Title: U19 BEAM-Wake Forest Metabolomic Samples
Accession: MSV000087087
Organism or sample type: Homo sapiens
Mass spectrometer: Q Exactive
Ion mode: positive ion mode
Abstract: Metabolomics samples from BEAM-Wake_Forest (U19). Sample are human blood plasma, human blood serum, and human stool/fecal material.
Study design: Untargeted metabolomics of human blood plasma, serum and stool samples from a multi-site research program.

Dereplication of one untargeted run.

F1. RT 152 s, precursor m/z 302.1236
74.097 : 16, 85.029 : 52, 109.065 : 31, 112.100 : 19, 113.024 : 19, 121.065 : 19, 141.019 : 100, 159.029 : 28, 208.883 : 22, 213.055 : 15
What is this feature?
Composition C13H20NO7+; not identified further. Likely class: Organooxygen compounds. Confidence 1.00.
Peaks:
- 213.055 C13H9O3+ (H11NO4 lost)
- 159.029 C6H7O5+
- 141.019 C6H5O4+
- 121.065 C8H9O+
- 113.024 C5H5O3+
- 109.065 C7H9O+
- 85.029 C4H5O2+

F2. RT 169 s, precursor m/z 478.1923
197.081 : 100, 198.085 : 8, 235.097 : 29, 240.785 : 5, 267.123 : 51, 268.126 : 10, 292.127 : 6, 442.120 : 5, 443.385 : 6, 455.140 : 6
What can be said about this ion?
Ion C20H32NO12+, likely [M+NH4]+ of C20H28O12; structure open. Confidence 0.93.
Peaks:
- 267.123 C14H19O5+
- 235.097 C13H15O4+
- 197.081 C10H13O4+

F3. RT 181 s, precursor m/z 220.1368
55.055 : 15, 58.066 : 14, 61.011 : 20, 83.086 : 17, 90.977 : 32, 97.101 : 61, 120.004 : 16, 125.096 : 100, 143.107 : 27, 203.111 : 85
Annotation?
Composition C10H22NO2S+; not identified further. Confidence 0.96.
Peaks:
- 203.111 C10H19O2S+ (NH3 lost)
- 143.107 C8H15O2+ (C2H7NS lost)
- 125.096 C8H13O+ (C2H9NOS lost)
- 97.101 C7H13+
- 83.086 C6H11+
- 61.011 C2H5S+
- 58.066 C3H8N+
- 55.055 C4H7+

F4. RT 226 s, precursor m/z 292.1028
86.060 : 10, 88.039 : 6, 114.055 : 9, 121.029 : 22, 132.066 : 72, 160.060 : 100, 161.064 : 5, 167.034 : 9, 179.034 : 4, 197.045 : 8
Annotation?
Composition C11H18NO8+; not identified further. Likely class: Carboxylic acids and derivatives. Confidence 0.99.
Peaks:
- 197.045 C9H9O5+ (C2H9NO3 lost)
- 179.034 C9H7O4+
- 167.034 C8H7O4+
- 160.060 C6H10NO4+
- 132.066 C5H10NO3+
- 121.029 C7H5O2+
- 114.055 C5H8NO2+
- 88.039 C3H6NO2+
- 86.060 C4H8NO+

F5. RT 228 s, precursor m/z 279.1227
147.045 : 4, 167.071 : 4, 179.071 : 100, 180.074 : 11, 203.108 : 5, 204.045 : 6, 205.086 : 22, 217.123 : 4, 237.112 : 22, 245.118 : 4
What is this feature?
Best ion formula, uncertain: C15H19O5+. Confidence 0.85.
Peaks:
- 237.112 C13H17O4+ (C2H2O lost)
- 205.086 C12H13O3+ (C3H6O2 lost)
- 203.108 C13H15O2+ (C2H4O3 lost)
- 179.071 C10H11O3+
- 167.071 C9H11O3+

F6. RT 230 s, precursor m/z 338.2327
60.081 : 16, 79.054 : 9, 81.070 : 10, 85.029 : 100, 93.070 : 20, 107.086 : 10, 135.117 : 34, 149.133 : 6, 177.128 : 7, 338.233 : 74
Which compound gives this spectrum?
acylcarnitine; CAR 12:3; C19H31NO4; [M+H]+. The chain is known only by its carbons and double bonds.
Peaks:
- 338.233 C19H32NO4+ precursor
- 177.128 C12H17O+
- 149.133 C11H17+
- 135.117 C10H15+
- 107.086 C8H11+
- 93.070 C7H9+
- 85.029 C4H5O2+
- 81.070 C6H9+
- 79.054 C6H7+
- 60.081 C3H10N+

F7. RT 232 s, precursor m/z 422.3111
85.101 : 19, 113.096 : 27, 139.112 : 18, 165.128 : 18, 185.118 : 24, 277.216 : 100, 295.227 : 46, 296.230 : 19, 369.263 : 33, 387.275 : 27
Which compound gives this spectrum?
Ion C21H44NO7+, likely [M+NH4]+ of C21H40O7; structure open. Likely class: Fatty Acyls. Confidence 0.92.
Peaks:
- 387.275 C21H39O6+ (H2O + NH3 lost)
- 295.227 C18H31O3+
- 277.216 C18H29O2+
- 185.118 C10H17O3+
- 165.128 C11H17O+
- 139.112 C9H15O+
- 113.096 C7H13O+
- 85.101 C6H13+

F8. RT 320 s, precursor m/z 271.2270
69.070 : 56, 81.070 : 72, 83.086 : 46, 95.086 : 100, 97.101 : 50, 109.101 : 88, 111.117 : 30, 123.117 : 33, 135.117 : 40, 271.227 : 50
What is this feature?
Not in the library, but it fragments like FA 16:1 offset by +15.9949 = +O. That gives C16H30O3 ([M+H]+). Most simply an extra oxygen (hydroxylated or oxidized form), position undetermined. The scaffold is a hypothesis.
Peaks:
- 271.227 C16H31O3+ precursor
- 135.117 C10H15+
- 123.117 C9H15+
- 111.117 C8H15+
- 109.101 C8H13+
- 97.101 C7H13+
- 95.086 C7H11+
- 83.086 C6H11+
- 81.070 C6H9+
- 69.070 C5H9+

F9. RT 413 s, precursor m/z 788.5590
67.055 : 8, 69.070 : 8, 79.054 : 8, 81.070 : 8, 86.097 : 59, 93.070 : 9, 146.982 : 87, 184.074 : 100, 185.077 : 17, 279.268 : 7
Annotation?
Composition C44H80NNaO7P+; not identified further. Likely class: Glycerophospholipids. Confidence 0.93.
Peaks:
- 279.268 C19H35O+
- 146.982 C2H5NaO4P+
- 93.070 C7H9+
- 86.097 C5H12N+
- 81.070 C6H9+
- 79.054 C6H7+
- 69.070 C5H9+
- 67.055 C5H7+

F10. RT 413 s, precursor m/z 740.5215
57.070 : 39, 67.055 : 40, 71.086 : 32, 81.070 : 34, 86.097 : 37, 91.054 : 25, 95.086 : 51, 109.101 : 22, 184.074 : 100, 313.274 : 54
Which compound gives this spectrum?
Composition C41H75NO8P+; not identified further. Likely class: Glycerophospholipids. Confidence 1.00.
Peaks:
- 313.274 C19H37O3+
- 184.074 C5H15NO4P+
- 109.101 C8H13+
- 95.086 C7H11+
- 91.054 C7H7+
- 86.097 C5H12N+
- 81.070 C6H9+
- 71.086 C5H11+
- 67.055 C5H7+
- 57.070 C4H9+

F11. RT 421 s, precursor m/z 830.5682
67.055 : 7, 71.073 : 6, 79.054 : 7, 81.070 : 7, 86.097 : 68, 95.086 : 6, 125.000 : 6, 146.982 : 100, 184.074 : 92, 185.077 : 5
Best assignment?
Composition C46H82NNaO8P+; not identified further. Confidence 0.92.
Peaks:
- 146.982 C2H5NaO4P+
- 95.086 C7H11+
- 86.097 C5H12N+
- 81.070 C6H9+
- 79.054 C6H7+
- 67.055 C5H7+
